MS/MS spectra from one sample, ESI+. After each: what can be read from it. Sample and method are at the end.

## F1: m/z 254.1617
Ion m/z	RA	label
70.065	46	C4H8N+
110.071	104	C5H8N3+
125.071	40
136.062	38
167.118	111	C9H15N2O+ loss of C2H5N3O
194.129	310	C10H16N3O+ loss of CH4N2O
195.113	999	C10H15N2O2+ loss of CH5N3
196.117	42
209.140	41	C10H17N4O+ loss of CH3NO
237.135	76	C11H17N4O2+ loss of NH3
254.161	962	C11H20N5O2+ precursor
Call: The ion is C11H20N5O2+. Class: Carboxylic acids and derivatives. Confidence 1.00. Observed at 0.4 min.

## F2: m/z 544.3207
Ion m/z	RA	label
60.056	88
70.066	531	C4H8N+
84.044	67	C4H6NO+
86.096	69	C5H12N+
112.087	413	C5H10N3+
140.082	100	C6H10N3O+
157.109	107	C6H13N4O+
188.055	290
199.108	91	C9H15N2O3+
226.119	122	C10H16N3O3+
227.103	78
241.130	734	C10H17N4O3+
269.125	267	C11H17N4O4+
286.152	111
320.097	282
397.184	103	C16H25N6O6+
527.294	113	C22H39N8O7+ loss of NH3
544.320	999	C22H42N9O7+ precursor
Call: Formula C22H41N9O7 ([M+H]+), rings plus double bonds: 7. No structure assigned. Observed at 0.4 min.

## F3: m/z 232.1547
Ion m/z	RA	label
60.081	96	C3H10N+
85.029	999	C4H5O2+
173.081	172	C8H13O4+ loss of C3H9N
232.155	299	C11H22NO4+ precursor
Call: [M]+ of CAR 4:0, C11H22NO4; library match, given at the level the spectrum supports. Belongs to acylcarnitine. Observed at 0.6 min.

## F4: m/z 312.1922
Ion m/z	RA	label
70.066	875	C4H8N+ pyrrolinium (proline/pyrrolidine immonium)
72.081	208	C4H10N+ valine immonium
84.081	37
98.060	58
110.071	76
116.071	169	C5H10NO2+ (piece *N1CCCC1C(=O)O)
126.055	42
169.134	334	C9H17N2O+ (piece *C1CCCN1C(=O)C(N)C(C)C)
197.129	390	C10H17N2O2+ (piece *C(=O)C1CCCN1C(=O)C(N)C(C)C)
213.124	999	C10H17N2O3+ (piece *N1CCCC1C(=O)N1CCCC1C(=O)O)
214.128	55
312.195	71	C15H26N3O4+ precursor
Call: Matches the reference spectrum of Val-pro-pro. Formula C15H25N3O4, ion [M+H]+, structure CC(C)C(N)C(=O)N1CCCC1C(=O)N1CCCC1C(=O)O. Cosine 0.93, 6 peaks. Observed at 0.5 min.

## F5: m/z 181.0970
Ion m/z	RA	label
56.050	32
70.066	999	C4H8N+
84.045	251	C4H6NO+ loss of C5H7NO
97.076	39
125.071	174	C6H9N2O+ loss of C3H4O
153.102	413	C8H13N2O+ loss of CO
181.097	525	C9H13N2O2+ precursor
Call: The ion is C9H13N2O2+. May be an in-source fragment. Confidence 0.99. Observed at 0.5 min.

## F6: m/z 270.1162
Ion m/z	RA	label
58.066	140	C3H8N+
60.081	102	C3H10N+
70.066	37
72.081	54	C4H10N+
84.081	73	C5H10N+
84.960	321
110.071	58
117.070	33
147.081	999	C10H11O+
148.084	40
203.080	31
211.043	965	C10H11O3S+ loss of C3H9N
212.046	60
243.066	37
253.050	34
270.116	944	C13H20NO3S+ precursor
Call: The ion is C13H20NO3S+. Confidence 0.96. Observed at 0.5 min.

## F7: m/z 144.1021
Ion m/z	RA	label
81.070	38	C6H9+ loss of CH5NO2
84.081	82	C5H10N+ loss of C2H4O2
84.960	54
85.029	190	C4H5O2+ loss of C3H9N
86.060	33	C4H8NO+ loss of C3H6O
98.097	722	C6H12N+ loss of CH2O2
99.099	24
122.019	47
126.091	22
128.951	34
144.102	999	C7H14NO2+ precursor
Call: The ion is C7H14NO2+. Class: Carboxylic acids and derivatives. Confidence 1.00. Observed at 0.3 min.

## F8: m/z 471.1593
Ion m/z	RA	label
70.066	71	C4H8N+
84.081	49	C5H10N+
110.071	40
190.048	42	C8H9NNaO3+
209.042	68	C8H10NaO5+
226.069	206	C8H13NNaO5+
231.124	35
244.080	999	C8H15NNaO6+
245.083	35
250.069	714	C10H13NNaO5+
251.072	32
268.080	49	C10H15NNaO6+
471.159	310	C18H28N2NaO11+ precursor
Call: Likely formula C18H28N2O11 ([M+Na]+, ion C18H28N2NaO11+). Class: Organooxygen compounds. Confidence 0.97. Observed at 0.6 min.

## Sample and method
Species: Pseudomonas psychrophila
Instrument: Q Exactive
Preparation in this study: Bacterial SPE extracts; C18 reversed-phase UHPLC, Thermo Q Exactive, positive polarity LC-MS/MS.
Sample metadata: method: C18 RP, positive, Q Exactive
Data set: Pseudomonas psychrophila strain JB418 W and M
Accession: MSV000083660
